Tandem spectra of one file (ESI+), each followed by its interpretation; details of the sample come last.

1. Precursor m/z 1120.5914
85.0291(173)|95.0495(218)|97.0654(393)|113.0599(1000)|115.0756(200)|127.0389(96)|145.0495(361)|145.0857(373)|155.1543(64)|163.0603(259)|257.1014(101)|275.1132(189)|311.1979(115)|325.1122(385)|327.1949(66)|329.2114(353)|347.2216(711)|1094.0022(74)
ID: C54H90NO23+; most likely C54H86O23 as [M+NH4]+. No structure assigned. Confidence 0.97. It comes off at 371 s.
Possible structures for C54H86O23 [M+NH4]+ (probability): COC1CC(OC2CCC3(C)C(=CCC4C3CCC3(C)C5C6COC5(C)OC43O6)C2)OC(C)C1OC1CC(OC)C(OC2CC(OC)C(OC3OC(COC4OC(CO)C(O)C(O)C4O)C(O)C(O)C3O)C(C)O2)C(C)O1 (in silico) (0.06); COC1CC(OC2CCC3(C)C(=CCC4C3CCC3(C)C5C6COC5(C)OC43O6)C2)OC(C)C1OC1CC(OC)C(OC2CC(OC)C(OC3OC(CO)C(OC4OC(CO)C(O)C(O)C4O)C(O)C3O)C(C)O2)C(C)O1 (in silico) (0.04); other (0.90)
Peaks: 347.2216 C21H31O4+; 329.2114 C21H29O3+; 327.1949 C21H27O3+; 325.1122 C12H21O10+; 275.1132 C12H19O7+; 257.1014 C12H17O6+; 163.0603 C6H11O5+; 145.0857 C7H13O3+; 145.0495 C6H9O4+; 127.0389 C6H7O3+; 115.0756 C6H11O2+; 113.0599 C6H9O2+; 97.0654 C6H9O+; 95.0495 C6H7O+; 85.0291 C4H5O2+

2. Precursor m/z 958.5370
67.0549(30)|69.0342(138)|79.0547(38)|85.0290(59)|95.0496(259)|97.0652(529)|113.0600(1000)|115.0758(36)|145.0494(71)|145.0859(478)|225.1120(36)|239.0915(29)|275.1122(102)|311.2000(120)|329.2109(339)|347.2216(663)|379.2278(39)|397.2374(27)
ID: C48H80NO18+; most likely C48H76O18 as [M+NH4]+. No structure assigned. Confidence 0.99. It comes off at 372 s.
Possible structures for C48H76O18 [M+NH4]+ (probability): COC1CC(OC2CCC3(C)C(=CCC4C3CCC3(C)C5C6COC5(C)OC43O6)C2)OC(C)C1OC1CC(OC)C(OC2CC(OC)C(OC3OC(CO)C(O)C(O)C3O)C(C)O2)C(C)O1 (in silico) (0.09); COC1CC(OC2CCC3(C)C(=CCC45OC(C)C6CCC(=O)C6(C)C(CC43)O5)C2)OC(C)C1OC1CC(OC)C(OC2CC(OC)C(OC3OC(CO)C(O)C(O)C3O)C(C)O2)C(C)O1 (in silico) (0.07); other (0.84)
Peaks: 347.2216 C21H31O4+; 329.2109 C21H29O3+; 311.2000 C21H27O2+; 275.1122 C12H19O7+; 145.0859 C7H13O3+; 145.0494 C6H9O4+; 113.0600 C6H9O2+; 97.0652 C6H9O+; 95.0496 C6H7O+; 85.0290 C4H5O2+; 69.0342 C4H5O+

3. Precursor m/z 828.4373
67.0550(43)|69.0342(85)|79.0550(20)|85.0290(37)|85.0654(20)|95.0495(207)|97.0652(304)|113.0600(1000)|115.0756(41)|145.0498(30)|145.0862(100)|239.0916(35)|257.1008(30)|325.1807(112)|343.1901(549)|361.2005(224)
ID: C41H66NO16+; most likely C41H62O16 as [M+NH4]+. No structure assigned. Confidence 0.99. It comes off at 372 s.
Peaks: 361.2005 C21H29O5+; 343.1901 C21H27O4+; 325.1807 C21H25O3+; 145.0862 C7H13O3+; 115.0756 C6H11O2+; 113.0600 C6H9O2+; 97.0652 C6H9O+; 95.0495 C6H7O+; 69.0342 C4H5O+; 67.0550 C5H7+

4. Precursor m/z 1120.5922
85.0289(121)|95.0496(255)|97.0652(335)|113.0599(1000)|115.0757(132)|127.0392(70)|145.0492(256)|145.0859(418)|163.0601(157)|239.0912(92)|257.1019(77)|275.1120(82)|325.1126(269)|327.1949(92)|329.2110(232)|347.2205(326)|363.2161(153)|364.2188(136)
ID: C54H90NO23+; most likely C54H86O23 as [M+NH4]+. No structure assigned. Likely class: Organooxygen compounds. Confidence 0.96. It comes off at 372 s.
Possible structures for C54H86O23 [M+NH4]+ (probability): COC1CC(OC2CCC3(C)C(=CCC4C3CCC3(C)C5C6COC5(C)OC43O6)C2)OC(C)C1OC1CC(OC)C(OC2CC(OC)C(OC3OC(COC4OC(CO)C(O)C(O)C4O)C(O)C(O)C3O)C(C)O2)C(C)O1 (in silico) (0.06); COC1CC(OC2CCC3(C)C(=CCC4C3CCC3(C)C5C6COC5(C)OC43O6)C2)OC(C)C1OC1CC(OC)C(OC2CC(OC)C(OC3OC(CO)C(OC4OC(CO)C(O)C(O)C4O)C(O)C3O)C(C)O2)C(C)O1 (in silico) (0.04); other (0.90)
Peaks: 364.2188 C28H28+•; 363.2161 C21H31O5+; 347.2205 C21H31O4+; 329.2110 C21H29O3+; 327.1949 C21H27O3+; 325.1126 C12H21O10+; 275.1120 C12H19O7+; 257.1019 C12H17O6+; 239.0912 C12H15O5+; 163.0601 C6H11O5+; 145.0859 C7H13O3+; 145.0492 C6H9O4+; 127.0392 C6H7O3+; 115.0757 C6H11O2+; 113.0599 C6H9O2+; 97.0652 C6H9O+; 95.0496 C6H7O+; 85.0289 C4H5O2+

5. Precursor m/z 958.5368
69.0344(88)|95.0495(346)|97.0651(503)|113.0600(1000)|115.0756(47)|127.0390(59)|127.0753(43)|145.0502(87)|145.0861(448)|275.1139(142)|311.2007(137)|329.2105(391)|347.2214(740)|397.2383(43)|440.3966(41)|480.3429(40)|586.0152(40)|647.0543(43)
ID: C48H80NO18+; most likely C48H76O18 as [M+NH4]+. No structure assigned. Confidence 0.98. It comes off at 373 s.
Possible structures for C48H76O18 [M+NH4]+ (probability): COC1CC(OC2CCC3(C)C(=CCC4C3CCC3(C)C5C6COC5(C)OC43O6)C2)OC(C)C1OC1CC(OC)C(OC2CC(OC)C(OC3OC(CO)C(O)C(O)C3O)C(C)O2)C(C)O1 (in silico) (0.09); COC1CC(OC2CCC3(C)C(=CCC45OC(C)C6CCC(=O)C6(C)C(CC43)O5)C2)OC(C)C1OC1CC(OC)C(OC2CC(OC)C(OC3OC(CO)C(O)C(O)C3O)C(C)O2)C(C)O1 (in silico) (0.07); other (0.84)
Peaks: 397.2383 C25H33O4+; 347.2214 C21H31O4+; 329.2105 C21H29O3+; 311.2007 C21H27O2+; 275.1139 C12H19O7+; 145.0861 C7H13O3+; 145.0502 C6H9O4+; 127.0753 C7H11O2+; 127.0390 C6H7O3+; 115.0756 C6H11O2+; 113.0600 C6H9O2+; 97.0651 C6H9O+; 95.0495 C6H7O+; 69.0344 C4H5O+

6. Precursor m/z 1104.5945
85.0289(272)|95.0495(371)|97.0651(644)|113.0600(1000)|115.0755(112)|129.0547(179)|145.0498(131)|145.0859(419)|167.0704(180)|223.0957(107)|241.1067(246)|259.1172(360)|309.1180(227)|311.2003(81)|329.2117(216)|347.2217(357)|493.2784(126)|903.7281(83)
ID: C54H90NO22+; most likely C54H86O22 as [M+NH4]+. No structure assigned. Confidence 0.98. It comes off at 374 s.
Peaks: 493.2784 C27H41O8+; 347.2217 C21H31O4+; 329.2117 C21H29O3+; 311.2003 C21H27O2+; 309.1180 C12H21O9+; 259.1172 C12H19O6+; 241.1067 C12H17O5+; 223.0957 C12H15O4+; 167.0704 C9H11O3+; 145.0859 C7H13O3+; 145.0498 C6H9O4+; 129.0547 C6H9O3+; 115.0755 C6H11O2+; 113.0600 C6H9O2+; 97.0651 C6H9O+; 95.0495 C6H7O+; 85.0289 C4H5O2+

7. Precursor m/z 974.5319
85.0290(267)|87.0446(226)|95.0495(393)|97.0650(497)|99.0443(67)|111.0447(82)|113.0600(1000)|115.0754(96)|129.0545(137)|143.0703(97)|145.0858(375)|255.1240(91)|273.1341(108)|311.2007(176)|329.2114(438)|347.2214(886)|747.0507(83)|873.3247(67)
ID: C48H80NO19+; most likely C48H76O19 as [M+NH4]+. No structure assigned. Confidence 0.98. It comes off at 374 s.
Peaks: 347.2214 C21H31O4+; 329.2114 C21H29O3+; 311.2007 C21H27O2+; 273.1341 C13H21O6+; 255.1240 C13H19O5+; 145.0858 C7H13O3+; 143.0703 C7H11O3+; 129.0545 C6H9O3+; 115.0754 C6H11O2+; 113.0600 C6H9O2+; 111.0447 C6H7O2+; 99.0443 C5H7O2+; 97.0650 C6H9O+; 95.0495 C6H7O+; 87.0446 C4H7O2+; 85.0290 C4H5O2+

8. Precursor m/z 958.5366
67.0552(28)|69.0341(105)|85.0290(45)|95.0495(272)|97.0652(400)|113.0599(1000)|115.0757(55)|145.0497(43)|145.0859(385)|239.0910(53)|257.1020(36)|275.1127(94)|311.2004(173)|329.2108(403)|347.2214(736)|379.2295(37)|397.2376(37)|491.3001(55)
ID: C48H80NO18+; most likely C48H76O18 as [M+NH4]+. No structure assigned. Confidence 0.99. It comes off at 374 s.
Possible structures for C48H76O18 [M+NH4]+ (probability): COC1CC(OC2CCC3(C)C(=CCC4C3CCC3(C)C5C6COC5(C)OC43O6)C2)OC(C)C1OC1CC(OC)C(OC2CC(OC)C(OC3OC(CO)C(O)C(O)C3O)C(C)O2)C(C)O1 (in silico) (0.09); COC1CC(OC2CCC3(C)C(=CCC45OC(C)C6CCC(=O)C6(C)C(CC43)O5)C2)OC(C)C1OC1CC(OC)C(OC2CC(OC)C(OC3OC(CO)C(O)C(O)C3O)C(C)O2)C(C)O1 (in silico) (0.07); other (0.84)
Peaks: 491.3001 C28H43O7+; 347.2214 C21H31O4+; 329.2108 C21H29O3+; 311.2004 C21H27O2+; 275.1127 C12H19O7+; 239.0910 C12H15O5+; 145.0859 C7H13O3+; 145.0497 C6H9O4+; 115.0757 C6H11O2+; 113.0599 C6H9O2+; 97.0652 C6H9O+; 95.0495 C6H7O+; 85.0290 C4H5O2+; 69.0341 C4H5O+

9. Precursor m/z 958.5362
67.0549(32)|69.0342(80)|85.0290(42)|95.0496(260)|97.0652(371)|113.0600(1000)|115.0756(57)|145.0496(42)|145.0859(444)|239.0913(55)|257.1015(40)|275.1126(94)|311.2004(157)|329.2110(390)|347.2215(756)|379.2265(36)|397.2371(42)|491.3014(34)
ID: C48H80NO18+; most likely C48H76O18 as [M+NH4]+. No structure assigned. Confidence 0.98. It comes off at 376 s.
Possible structures for C48H76O18 [M+NH4]+ (probability): COC1CC(OC2CCC3(C)C(=CCC4C3CCC3(C)C5C6COC5(C)OC43O6)C2)OC(C)C1OC1CC(OC)C(OC2CC(OC)C(OC3OC(CO)C(O)C(O)C3O)C(C)O2)C(C)O1 (in silico) (0.09); COC1CC(OC2CCC3(C)C(=CCC45OC(C)C6CCC(=O)C6(C)C(CC43)O5)C2)OC(C)C1OC1CC(OC)C(OC2CC(OC)C(OC3OC(CO)C(O)C(O)C3O)C(C)O2)C(C)O1 (in silico) (0.07); other (0.84)
Peaks: 397.2371 C25H33O4+; 347.2215 C21H31O4+; 329.2110 C21H29O3+; 311.2004 C21H27O2+; 275.1126 C12H19O7+; 239.0913 C12H15O5+; 145.0859 C7H13O3+; 145.0496 C6H9O4+; 115.0756 C6H11O2+; 113.0600 C6H9O2+; 97.0652 C6H9O+; 95.0496 C6H7O+; 85.0290 C4H5O2+; 69.0342 C4H5O+

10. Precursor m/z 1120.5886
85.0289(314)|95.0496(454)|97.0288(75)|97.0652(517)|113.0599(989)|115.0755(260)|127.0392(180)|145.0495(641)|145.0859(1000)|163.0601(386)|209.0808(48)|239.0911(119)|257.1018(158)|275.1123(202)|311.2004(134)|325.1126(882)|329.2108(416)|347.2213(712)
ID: C54H90NO23+; most likely C54H86O23 as [M+NH4]+. No structure assigned. Likely class: Organooxygen compounds. Confidence 0.97. It comes off at 376 s.
Possible structures for C54H86O23 [M+NH4]+ (probability): COC1CC(OC2CCC3(C)C(=CCC4C3CCC3(C)C5C6COC5(C)OC43O6)C2)OC(C)C1OC1CC(OC)C(OC2CC(OC)C(OC3OC(COC4OC(CO)C(O)C(O)C4O)C(O)C(O)C3O)C(C)O2)C(C)O1 (in silico) (0.06); COC1CC(OC2CCC3(C)C(=CCC4C3CCC3(C)C5C6COC5(C)OC43O6)C2)OC(C)C1OC1CC(OC)C(OC2CC(OC)C(OC3OC(CO)C(OC4OC(CO)C(O)C(O)C4O)C(O)C3O)C(C)O2)C(C)O1 (in silico) (0.04); other (0.90)
Peaks: 347.2213 C21H31O4+; 329.2108 C21H29O3+; 325.1126 C12H21O10+; 311.2004 C21H27O2+; 275.1123 C12H19O7+; 257.1018 C12H17O6+; 239.0911 C12H15O5+; 209.0808 C11H13O4+; 163.0601 C6H11O5+; 145.0859 C7H13O3+; 145.0495 C6H9O4+; 127.0392 C6H7O3+; 115.0755 C6H11O2+; 113.0599 C6H9O2+; 97.0652 C6H9O+; 97.0288 C5H5O2+; 95.0496 C6H7O+; 85.0289 C4H5O2+

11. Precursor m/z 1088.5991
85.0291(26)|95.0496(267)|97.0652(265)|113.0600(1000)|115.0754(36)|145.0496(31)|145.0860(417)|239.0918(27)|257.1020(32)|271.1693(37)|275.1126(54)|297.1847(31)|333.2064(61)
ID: C54H90NO21+; most likely C54H86O21 as [M+NH4]+. No structure assigned. Likely class: Organooxygen compounds. Confidence 0.97. It comes off at 376 s.
Peaks: 333.2064 C20H29O4+; 275.1126 C12H19O7+; 145.0860 C7H13O3+; 113.0600 C6H9O2+; 97.0652 C6H9O+; 95.0496 C6H7O+

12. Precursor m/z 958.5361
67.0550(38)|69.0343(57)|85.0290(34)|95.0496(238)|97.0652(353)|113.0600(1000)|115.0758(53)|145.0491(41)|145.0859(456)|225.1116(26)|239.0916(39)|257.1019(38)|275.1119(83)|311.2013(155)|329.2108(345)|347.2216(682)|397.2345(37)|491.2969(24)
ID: C48H80NO18+; most likely C48H76O18 as [M+NH4]+. No structure assigned. Confidence 0.99. It comes off at 377 s.
Possible structures for C48H76O18 [M+NH4]+ (probability): COC1CC(OC2CCC3(C)C(=CCC4C3CCC3(C)C5C6COC5(C)OC43O6)C2)OC(C)C1OC1CC(OC)C(OC2CC(OC)C(OC3OC(CO)C(O)C(O)C3O)C(C)O2)C(C)O1 (in silico) (0.09); COC1CC(OC2CCC3(C)C(=CCC45OC(C)C6CCC(=O)C6(C)C(CC43)O5)C2)OC(C)C1OC1CC(OC)C(OC2CC(OC)C(OC3OC(CO)C(O)C(O)C3O)C(C)O2)C(C)O1 (in silico) (0.07); other (0.84)
Peaks: 347.2216 C21H31O4+; 329.2108 C21H29O3+; 311.2013 C21H27O2+; 275.1119 C12H19O7+; 145.0859 C7H13O3+; 145.0491 C6H9O4+; 115.0758 C6H11O2+; 113.0600 C6H9O2+; 97.0652 C6H9O+; 95.0496 C6H7O+; 69.0343 C4H5O+

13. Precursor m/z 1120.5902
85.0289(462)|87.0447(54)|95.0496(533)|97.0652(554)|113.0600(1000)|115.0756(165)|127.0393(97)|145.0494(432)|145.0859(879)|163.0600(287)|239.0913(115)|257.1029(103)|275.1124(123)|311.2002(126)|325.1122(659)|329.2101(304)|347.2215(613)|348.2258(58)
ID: C54H90NO23+; most likely C54H86O23 as [M+NH4]+. No structure assigned. Likely class: Organooxygen compounds. Confidence 0.97. It comes off at 377 s.
Possible structures for C54H86O23 [M+NH4]+ (probability): COC1CC(OC2CCC3(C)C(=CCC4C3CCC3(C)C5C6COC5(C)OC43O6)C2)OC(C)C1OC1CC(OC)C(OC2CC(OC)C(OC3OC(COC4OC(CO)C(O)C(O)C4O)C(O)C(O)C3O)C(C)O2)C(C)O1 (in silico) (0.06); COC1CC(OC2CCC3(C)C(=CCC4C3CCC3(C)C5C6COC5(C)OC43O6)C2)OC(C)C1OC1CC(OC)C(OC2CC(OC)C(OC3OC(CO)C(OC4OC(CO)C(O)C(O)C4O)C(O)C3O)C(C)O2)C(C)O1 (in silico) (0.04); other (0.90)
Peaks: 347.2215 C21H31O4+; 329.2101 C21H29O3+; 325.1122 C12H21O10+; 311.2002 C21H27O2+; 275.1124 C12H19O7+; 257.1029 C12H17O6+; 239.0913 C12H15O5+; 163.0600 C6H11O5+; 145.0859 C7H13O3+; 145.0494 C6H9O4+; 127.0393 C6H7O3+; 115.0756 C6H11O2+; 113.0600 C6H9O2+; 97.0652 C6H9O+; 95.0496 C6H7O+; 87.0447 C4H7O2+; 85.0289 C4H5O2+

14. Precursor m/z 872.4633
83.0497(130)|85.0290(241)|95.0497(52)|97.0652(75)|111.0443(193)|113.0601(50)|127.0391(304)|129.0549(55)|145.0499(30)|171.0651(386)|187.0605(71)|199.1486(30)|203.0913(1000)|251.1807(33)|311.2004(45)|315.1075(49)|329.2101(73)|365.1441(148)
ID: C43H70NO17+; most likely C43H66O17 as [M+NH4]+. No structure assigned. Likely class: Steroids and steroid derivatives. Confidence 0.99. It comes off at 378 s.
Peaks: 365.1441 C15H25O10+; 329.2101 C21H29O3+; 315.1075 C14H19O8+; 311.2004 C21H27O2+; 203.0913 C9H15O5+; 187.0605 C8H11O5+; 171.0651 C8H11O4+; 129.0549 C6H9O3+; 127.0391 C6H7O3+; 113.0601 C6H9O2+; 111.0443 C6H7O2+; 97.0652 C6H9O+; 95.0497 C6H7O+; 85.0290 C4H5O2+; 83.0497 C5H7O+

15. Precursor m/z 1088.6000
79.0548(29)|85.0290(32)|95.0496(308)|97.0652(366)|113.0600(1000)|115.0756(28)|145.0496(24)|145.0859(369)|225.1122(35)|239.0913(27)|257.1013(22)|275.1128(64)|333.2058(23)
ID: C54H90NO21+; most likely C54H86O21 as [M+NH4]+. No structure assigned. Likely class: Organooxygen compounds. Confidence 0.99. It comes off at 378 s.
Peaks: 275.1128 C12H19O7+; 145.0859 C7H13O3+; 113.0600 C6H9O2+; 97.0652 C6H9O+; 95.0496 C6H7O+

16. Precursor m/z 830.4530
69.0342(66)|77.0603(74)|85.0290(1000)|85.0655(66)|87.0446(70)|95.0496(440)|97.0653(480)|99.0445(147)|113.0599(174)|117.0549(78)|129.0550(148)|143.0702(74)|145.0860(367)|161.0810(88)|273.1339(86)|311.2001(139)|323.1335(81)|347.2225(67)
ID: C41H68NO16+; most likely C41H64O16 as [M+NH4]+. No structure assigned. Confidence 0.97. It comes off at 379 s.
Peaks: 347.2225 C21H31O4+; 323.1335 C13H23O9+; 311.2001 C21H27O2+; 273.1339 C13H21O6+; 161.0810 C7H13O4+; 145.0860 C7H13O3+; 143.0702 C7H11O3+; 129.0550 C6H9O3+; 117.0549 C5H9O3+; 113.0599 C6H9O2+; 99.0445 C5H7O2+; 97.0653 C6H9O+; 95.0496 C6H7O+; 87.0446 C4H7O2+; 85.0655 C5H9O+; 85.0290 C4H5O2+; 77.0603 C3H9O2+; 69.0342 C4H5O+

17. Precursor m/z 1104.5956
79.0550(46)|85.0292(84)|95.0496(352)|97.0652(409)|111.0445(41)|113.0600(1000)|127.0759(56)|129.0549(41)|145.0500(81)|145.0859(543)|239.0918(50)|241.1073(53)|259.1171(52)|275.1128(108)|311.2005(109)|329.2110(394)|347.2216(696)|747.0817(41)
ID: C54H90NO22+; most likely C54H86O22 as [M+NH4]+. No structure assigned. Confidence 0.98. It comes off at 379 s.
Peaks: 347.2216 C21H31O4+; 329.2110 C21H29O3+; 311.2005 C21H27O2+; 275.1128 C12H19O7+; 259.1171 C12H19O6+; 241.1073 C12H17O5+; 239.0918 C12H15O5+; 145.0859 C7H13O3+; 145.0500 C6H9O4+; 129.0549 C6H9O3+; 127.0759 C7H11O2+; 113.0600 C6H9O2+; 111.0445 C6H7O2+; 97.0652 C6H9O+; 95.0496 C6H7O+; 85.0292 C4H5O2+; 79.0550 C6H7+

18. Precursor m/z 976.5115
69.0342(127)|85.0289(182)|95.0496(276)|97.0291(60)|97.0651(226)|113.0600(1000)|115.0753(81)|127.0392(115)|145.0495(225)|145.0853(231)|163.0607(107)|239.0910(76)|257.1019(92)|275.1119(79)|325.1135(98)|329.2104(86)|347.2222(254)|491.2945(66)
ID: C47H78NO20+; most likely C47H74O20 as [M+NH4]+. No structure assigned. Confidence 0.99. It comes off at 379 s.
Peaks: 491.2945 C35H39O2+; 347.2222 C21H31O4+; 329.2104 C21H29O3+; 325.1135 C12H21O10+; 275.1119 C12H19O7+; 257.1019 C12H17O6+; 239.0910 C12H15O5+; 163.0607 C6H11O5+; 145.0853 C7H13O3+; 145.0495 C6H9O4+; 127.0392 C6H7O3+; 115.0753 C6H11O2+; 113.0600 C6H9O2+; 97.0651 C6H9O+; 97.0291 C5H5O2+; 95.0496 C6H7O+; 85.0289 C4H5O2+; 69.0342 C4H5O+

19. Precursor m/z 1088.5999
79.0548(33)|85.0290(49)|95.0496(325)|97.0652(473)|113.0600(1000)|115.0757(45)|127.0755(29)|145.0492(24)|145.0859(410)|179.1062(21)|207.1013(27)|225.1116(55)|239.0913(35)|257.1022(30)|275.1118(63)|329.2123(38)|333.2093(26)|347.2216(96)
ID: C54H90NO21+; most likely C54H86O21 as [M+NH4]+. No structure assigned. Likely class: Organooxygen compounds. Confidence 0.99. It comes off at 379 s.
Peaks: 347.2216 C21H31O4+; 275.1118 C12H19O7+; 225.1116 C12H17O4+; 145.0859 C7H13O3+; 115.0757 C6H11O2+; 113.0600 C6H9O2+; 97.0652 C6H9O+; 95.0496 C6H7O+; 85.0290 C4H5O2+

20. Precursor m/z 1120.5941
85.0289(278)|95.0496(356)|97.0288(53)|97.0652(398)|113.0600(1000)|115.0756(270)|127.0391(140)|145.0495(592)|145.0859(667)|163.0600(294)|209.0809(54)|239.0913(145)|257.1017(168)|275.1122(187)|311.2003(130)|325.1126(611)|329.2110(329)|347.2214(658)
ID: C54H90NO23+; most likely C54H86O23 as [M+NH4]+. No structure assigned. Likely class: Organooxygen compounds. Confidence 0.97. It comes off at 379 s.
Possible structures for C54H86O23 [M+NH4]+ (probability): COC1CC(OC2CCC3(C)C(=CCC4C3CCC3(C)C5C6COC5(C)OC43O6)C2)OC(C)C1OC1CC(OC)C(OC2CC(OC)C(OC3OC(COC4OC(CO)C(O)C(O)C4O)C(O)C(O)C3O)C(C)O2)C(C)O1 (in silico) (0.06); COC1CC(OC2CCC3(C)C(=CCC4C3CCC3(C)C5C6COC5(C)OC43O6)C2)OC(C)C1OC1CC(OC)C(OC2CC(OC)C(OC3OC(CO)C(OC4OC(CO)C(O)C(O)C4O)C(O)C3O)C(C)O2)C(C)O1 (in silico) (0.04); other (0.90)
Peaks: 347.2214 C21H31O4+; 329.2110 C21H29O3+; 325.1126 C12H21O10+; 311.2003 C21H27O2+; 275.1122 C12H19O7+; 257.1017 C12H17O6+; 239.0913 C12H15O5+; 209.0809 C11H13O4+; 163.0600 C6H11O5+; 145.0859 C7H13O3+; 145.0495 C6H9O4+; 127.0391 C6H7O3+; 115.0756 C6H11O2+; 113.0600 C6H9O2+; 97.0652 C6H9O+; 97.0288 C5H5O2+; 95.0496 C6H7O+; 85.0289 C4H5O2+

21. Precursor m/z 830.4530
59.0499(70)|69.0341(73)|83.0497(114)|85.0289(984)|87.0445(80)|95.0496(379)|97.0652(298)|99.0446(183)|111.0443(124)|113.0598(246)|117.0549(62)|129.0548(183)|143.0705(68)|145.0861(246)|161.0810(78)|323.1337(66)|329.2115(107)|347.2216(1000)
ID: C41H68NO16+; most likely C41H64O16 as [M+NH4]+. No structure assigned. Confidence 0.99. It comes off at 380 s.
Peaks: 347.2216 C21H31O4+; 329.2115 C21H29O3+; 323.1337 C13H23O9+; 161.0810 C7H13O4+; 145.0861 C7H13O3+; 143.0705 C7H11O3+; 129.0548 C6H9O3+; 117.0549 C5H9O3+; 113.0598 C6H9O2+; 111.0443 C6H7O2+; 99.0446 C5H7O2+; 97.0652 C6H9O+; 95.0496 C6H7O+; 87.0445 C4H7O2+; 85.0289 C4H5O2+; 83.0497 C5H7O+; 69.0341 C4H5O+; 59.0499 C3H7O+

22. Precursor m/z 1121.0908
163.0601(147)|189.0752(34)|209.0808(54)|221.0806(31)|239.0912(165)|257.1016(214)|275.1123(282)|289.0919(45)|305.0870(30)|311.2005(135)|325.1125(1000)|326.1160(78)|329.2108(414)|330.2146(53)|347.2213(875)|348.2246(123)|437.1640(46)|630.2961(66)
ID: No confident match or formula. It comes off at 380 s.

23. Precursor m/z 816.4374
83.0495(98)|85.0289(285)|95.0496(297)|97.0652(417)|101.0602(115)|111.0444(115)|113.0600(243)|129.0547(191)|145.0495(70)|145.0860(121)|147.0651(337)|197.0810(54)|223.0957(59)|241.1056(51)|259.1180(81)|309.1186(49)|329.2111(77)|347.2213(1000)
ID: C40H66NO16+; most likely C40H62O16 as [M+NH4]+. No structure assigned. Confidence 0.99. It comes off at 380 s.
Peaks: 347.2213 C21H31O4+; 329.2111 C21H29O3+; 309.1186 C12H21O9+; 259.1180 C12H19O6+; 223.0957 C12H15O4+; 197.0810 C10H13O4+; 147.0651 C6H11O4+; 145.0860 C7H13O3+; 145.0495 C6H9O4+; 129.0547 C6H9O3+; 113.0600 C6H9O2+; 111.0444 C6H7O2+; 101.0602 C5H9O2+; 97.0652 C6H9O+; 95.0496 C6H7O+; 85.0289 C4H5O2+; 83.0495 C5H7O+

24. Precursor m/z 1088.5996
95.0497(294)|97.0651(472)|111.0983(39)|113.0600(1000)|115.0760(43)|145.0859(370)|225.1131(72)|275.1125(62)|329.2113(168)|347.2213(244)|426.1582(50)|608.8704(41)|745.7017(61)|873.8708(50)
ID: C54H90NO21+; most likely C54H86O21 as [M+NH4]+. No structure assigned. Likely class: Organooxygen compounds. Confidence 0.97. It comes off at 381 s.
Peaks: 347.2213 C21H31O4+; 329.2113 C21H29O3+; 275.1125 C12H19O7+; 225.1131 C12H17O4+; 145.0859 C7H13O3+; 115.0760 C6H11O2+; 113.0600 C6H9O2+; 97.0651 C6H9O+; 95.0497 C6H7O+

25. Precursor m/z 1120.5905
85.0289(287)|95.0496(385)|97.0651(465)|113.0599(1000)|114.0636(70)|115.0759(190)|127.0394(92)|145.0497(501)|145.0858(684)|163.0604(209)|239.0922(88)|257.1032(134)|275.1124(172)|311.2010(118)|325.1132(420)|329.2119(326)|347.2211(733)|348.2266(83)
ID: C54H90NO23+; most likely C54H86O23 as [M+NH4]+. No structure assigned. Likely class: Organooxygen compounds. Confidence 0.97. It comes off at 382 s.
Possible structures for C54H86O23 [M+NH4]+ (probability): COC1CC(OC2CCC3(C)C(=CCC4C3CCC3(C)C5C6COC5(C)OC43O6)C2)OC(C)C1OC1CC(OC)C(OC2CC(OC)C(OC3OC(COC4OC(CO)C(O)C(O)C4O)C(O)C(O)C3O)C(C)O2)C(C)O1 (in silico) (0.06); COC1CC(OC2CCC3(C)C(=CCC4C3CCC3(C)C5C6COC5(C)OC43O6)C2)OC(C)C1OC1CC(OC)C(OC2CC(OC)C(OC3OC(CO)C(OC4OC(CO)C(O)C(O)C4O)C(O)C3O)C(C)O2)C(C)O1 (in silico) (0.04); other (0.90)
Peaks: 347.2211 C21H31O4+; 329.2119 C21H29O3+; 325.1132 C12H21O10+; 311.2010 C21H27O2+; 275.1124 C12H19O7+; 257.1032 C12H17O6+; 239.0922 C12H15O5+; 163.0604 C6H11O5+; 145.0858 C7H13O3+; 145.0497 C6H9O4+; 127.0394 C6H7O3+; 115.0759 C6H11O2+; 113.0599 C6H9O2+; 97.0651 C6H9O+; 95.0496 C6H7O+; 85.0289 C4H5O2+

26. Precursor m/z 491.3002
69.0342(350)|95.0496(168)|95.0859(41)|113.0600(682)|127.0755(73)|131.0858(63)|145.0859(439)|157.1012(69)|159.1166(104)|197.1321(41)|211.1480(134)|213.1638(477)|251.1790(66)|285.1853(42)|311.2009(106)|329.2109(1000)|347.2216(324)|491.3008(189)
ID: The ion is C28H43O7+. Confidence 1.00. It comes off at 382 s.
Peaks: 491.3008 precursor; 347.2216 C21H31O4+; 329.2109 C21H29O3+; 311.2009 C21H27O2+; 285.1853 C19H25O2+; 251.1790 C19H23+; 213.1638 C16H21+; 211.1480 C16H19+; 197.1321 C15H17+; 159.1166 C12H15+; 157.1012 C12H13+; 145.0859 C7H13O3+; 131.0858 C10H11+; 127.0755 C7H11O2+; 113.0600 C6H9O2+; 95.0859 C7H11+; 95.0496 C6H7O+; 69.0342 C4H5O+

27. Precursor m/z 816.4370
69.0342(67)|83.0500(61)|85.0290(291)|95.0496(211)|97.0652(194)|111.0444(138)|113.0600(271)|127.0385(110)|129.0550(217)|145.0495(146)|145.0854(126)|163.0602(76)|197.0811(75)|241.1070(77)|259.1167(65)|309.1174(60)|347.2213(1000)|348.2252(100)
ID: C40H66NO16+; most likely C40H62O16 as [M+NH4]+. No structure assigned. Confidence 0.99. It comes off at 383 s.
Peaks: 347.2213 C21H31O4+; 309.1174 C12H21O9+; 259.1167 C12H19O6+; 241.1070 C12H17O5+; 197.0811 C10H13O4+; 163.0602 C6H11O5+; 145.0854 C7H13O3+; 145.0495 C6H9O4+; 129.0550 C6H9O3+; 127.0385 C6H7O3+; 113.0600 C6H9O2+; 111.0444 C6H7O2+; 97.0652 C6H9O+; 95.0496 C6H7O+; 85.0290 C4H5O2+; 83.0500 C5H7O+; 69.0342 C4H5O+

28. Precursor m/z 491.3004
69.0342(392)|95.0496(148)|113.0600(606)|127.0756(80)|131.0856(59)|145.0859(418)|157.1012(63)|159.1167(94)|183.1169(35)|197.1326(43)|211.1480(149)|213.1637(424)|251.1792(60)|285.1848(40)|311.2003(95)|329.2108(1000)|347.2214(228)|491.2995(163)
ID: The ion is C28H43O7+. Confidence 1.00. It comes off at 383 s.
Peaks: 491.2995 precursor; 347.2214 C21H31O4+; 329.2108 C21H29O3+; 311.2003 C21H27O2+; 251.1792 C19H23+; 213.1637 C16H21+; 211.1480 C16H19+; 197.1326 C15H17+; 159.1167 C12H15+; 157.1012 C12H13+; 145.0859 C7H13O3+; 131.0856 C10H11+; 127.0756 C7H11O2+; 113.0600 C6H9O2+; 95.0496 C6H7O+; 69.0342 C4H5O+

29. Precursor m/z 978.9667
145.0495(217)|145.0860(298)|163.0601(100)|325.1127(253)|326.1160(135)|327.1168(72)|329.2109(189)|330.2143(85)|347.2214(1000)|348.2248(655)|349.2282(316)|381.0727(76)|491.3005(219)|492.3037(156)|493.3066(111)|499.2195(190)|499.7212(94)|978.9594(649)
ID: Unassigned. It comes off at 384 s.

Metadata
Organism or sample type: Pachypodium horombense
MS platform: Orbitrap Fusion
Setting: botanical garden, adult live plants
Material: leaf
Dataset: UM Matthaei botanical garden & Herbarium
